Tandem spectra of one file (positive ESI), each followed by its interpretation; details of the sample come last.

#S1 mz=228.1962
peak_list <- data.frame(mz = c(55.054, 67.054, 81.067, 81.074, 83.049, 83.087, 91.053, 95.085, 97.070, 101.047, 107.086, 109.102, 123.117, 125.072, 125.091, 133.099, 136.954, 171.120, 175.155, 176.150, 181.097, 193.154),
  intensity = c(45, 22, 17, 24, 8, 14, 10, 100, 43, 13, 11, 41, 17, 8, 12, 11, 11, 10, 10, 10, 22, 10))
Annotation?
Fragments: 123.117 C9H15+, 107.086 C8H11+, 95.085 C7H11+, 83.049 C5H7O+, 67.054 C5H7+, 55.054 C4H7+. Composition C13H26NO2+; not identified further. Retention 12.5 min.

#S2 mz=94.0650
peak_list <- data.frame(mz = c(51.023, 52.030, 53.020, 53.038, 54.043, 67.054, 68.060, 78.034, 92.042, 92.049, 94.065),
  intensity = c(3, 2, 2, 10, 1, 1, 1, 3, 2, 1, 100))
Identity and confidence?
Assigned ions: 78.034 C5H4N+, 67.054 C5H7+, 53.038 C4H5+, 51.023 C4H3+. Composition C6H8N+; not identified further. Class: Pyridines and derivatives. Retention 13.1 min.

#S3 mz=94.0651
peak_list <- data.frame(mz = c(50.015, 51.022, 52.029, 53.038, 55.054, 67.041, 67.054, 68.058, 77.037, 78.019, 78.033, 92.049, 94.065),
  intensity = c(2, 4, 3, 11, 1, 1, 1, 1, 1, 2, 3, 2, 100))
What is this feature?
Peaks explained: 78.033 C5H4N+, 67.054 C5H7+, 55.054 C4H7+, 53.038 C4H5+, 51.022 C4H3+. Composition C6H8N+; not identified further. Class: Pyridines and derivatives. Retention 13.3 min.

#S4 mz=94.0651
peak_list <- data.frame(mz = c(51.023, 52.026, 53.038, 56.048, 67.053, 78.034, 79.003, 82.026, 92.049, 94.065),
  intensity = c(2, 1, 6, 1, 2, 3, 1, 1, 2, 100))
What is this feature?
Assigned ions: 78.034 C5H4N+, 53.038 C4H5+, 51.023 C4H3+. Composition C6H8N+; not identified further. Class: Pyridines and derivatives. Retention 13.5 min.

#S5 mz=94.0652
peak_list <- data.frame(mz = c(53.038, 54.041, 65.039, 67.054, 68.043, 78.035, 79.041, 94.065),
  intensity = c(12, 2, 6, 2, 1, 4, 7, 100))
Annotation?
Main product ions: 67.054 C5H7+, 65.039 C5H5+, 53.038 C4H5+. Composition C6H8N+; not identified further. Class: Pyridines and derivatives. Retention 13.8 min.

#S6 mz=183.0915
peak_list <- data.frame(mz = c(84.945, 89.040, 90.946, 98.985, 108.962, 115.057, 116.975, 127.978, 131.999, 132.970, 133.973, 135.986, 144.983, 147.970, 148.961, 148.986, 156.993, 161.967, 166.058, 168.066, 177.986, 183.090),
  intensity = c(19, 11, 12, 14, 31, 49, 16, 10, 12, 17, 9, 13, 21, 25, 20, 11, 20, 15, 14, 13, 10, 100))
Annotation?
No annotation. Retention 13.9 min.

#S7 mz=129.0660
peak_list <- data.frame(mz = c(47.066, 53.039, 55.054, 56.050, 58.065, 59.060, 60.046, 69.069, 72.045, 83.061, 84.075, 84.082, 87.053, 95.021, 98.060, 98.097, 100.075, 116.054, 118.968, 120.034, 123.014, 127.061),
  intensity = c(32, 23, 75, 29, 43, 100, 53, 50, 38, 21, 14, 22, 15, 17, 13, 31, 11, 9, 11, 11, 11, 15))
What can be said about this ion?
Fragment formulas: 72.045 C3H6NO+, 59.060 C2H7N2+, 58.065 C3H8N+, 56.050 C3H6N+, 55.054 C4H7+, 53.039 C4H5+. Composition C5H9N2O2+; not identified further. Retention 14.2 min.

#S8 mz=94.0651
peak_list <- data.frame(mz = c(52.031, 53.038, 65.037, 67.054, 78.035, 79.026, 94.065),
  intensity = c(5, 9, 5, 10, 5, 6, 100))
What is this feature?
Main product ions: 67.054 C5H7+, 53.038 C4H5+. Composition C6H8N+; not identified further. Class: Pyridines and derivatives. Retention 14.3 min.

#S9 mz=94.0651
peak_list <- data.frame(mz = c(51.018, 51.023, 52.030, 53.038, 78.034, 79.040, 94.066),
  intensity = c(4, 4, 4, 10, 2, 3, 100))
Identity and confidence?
Main product ions: 78.034 C5H4N+, 53.038 C4H5+, 51.023 C4H3+. Composition C6H8N+; not identified further. Retention 14.5 min.

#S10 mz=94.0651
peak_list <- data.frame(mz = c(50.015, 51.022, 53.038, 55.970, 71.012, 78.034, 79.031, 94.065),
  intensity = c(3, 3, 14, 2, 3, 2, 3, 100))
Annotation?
Assigned ions: 78.034 C5H4N+, 53.038 C4H5+. Composition C6H8N+; not identified further. Retention 14.5 min.

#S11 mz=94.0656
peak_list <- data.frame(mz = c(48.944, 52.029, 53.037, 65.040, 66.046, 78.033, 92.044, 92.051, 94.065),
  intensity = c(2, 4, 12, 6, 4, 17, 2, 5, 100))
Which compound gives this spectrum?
Not annotated. Retention 14.6 min.

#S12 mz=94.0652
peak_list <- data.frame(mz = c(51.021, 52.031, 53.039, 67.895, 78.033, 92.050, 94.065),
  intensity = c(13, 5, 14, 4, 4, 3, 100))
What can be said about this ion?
Main product ions: 78.033 C5H4N+, 53.039 C4H5+. Composition C6H8N+; not identified further. Class: Pyridines and derivatives. Retention 14.7 min.

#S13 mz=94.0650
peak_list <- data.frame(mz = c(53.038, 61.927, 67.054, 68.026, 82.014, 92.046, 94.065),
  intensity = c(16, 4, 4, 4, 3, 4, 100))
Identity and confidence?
Main product ions: 67.054 C5H7+, 53.038 C4H5+. Composition C6H8N+; not identified further. Retention 15.0 min.

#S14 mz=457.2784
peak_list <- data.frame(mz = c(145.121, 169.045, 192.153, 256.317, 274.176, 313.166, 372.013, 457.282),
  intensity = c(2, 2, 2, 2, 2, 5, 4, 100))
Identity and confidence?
No annotation. Retention 15.2 min.

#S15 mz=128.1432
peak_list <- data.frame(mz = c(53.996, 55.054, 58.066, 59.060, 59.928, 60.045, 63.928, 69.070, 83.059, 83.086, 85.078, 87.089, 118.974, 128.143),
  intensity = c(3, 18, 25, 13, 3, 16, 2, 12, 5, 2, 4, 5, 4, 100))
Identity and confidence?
Peaks explained: 58.066 C3H8N+, 55.054 C4H7+. Likely formula C8H17N ([M+H]+, ion C8H18N+). Retention 15.7 min.

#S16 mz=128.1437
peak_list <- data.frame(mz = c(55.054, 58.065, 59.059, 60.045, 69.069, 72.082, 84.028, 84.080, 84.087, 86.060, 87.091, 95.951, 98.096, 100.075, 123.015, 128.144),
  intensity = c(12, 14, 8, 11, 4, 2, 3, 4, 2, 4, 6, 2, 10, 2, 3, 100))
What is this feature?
Assigned ions: 98.096 C6H12N+, 58.065 C3H8N+, 55.054 C4H7+. Likely formula C8H17N ([M+H]+, ion C8H18N+). Retention 15.7 min.

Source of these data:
Organism: Dictyotales
MS platform: UHPLC-ESI-MS qTof
Preparation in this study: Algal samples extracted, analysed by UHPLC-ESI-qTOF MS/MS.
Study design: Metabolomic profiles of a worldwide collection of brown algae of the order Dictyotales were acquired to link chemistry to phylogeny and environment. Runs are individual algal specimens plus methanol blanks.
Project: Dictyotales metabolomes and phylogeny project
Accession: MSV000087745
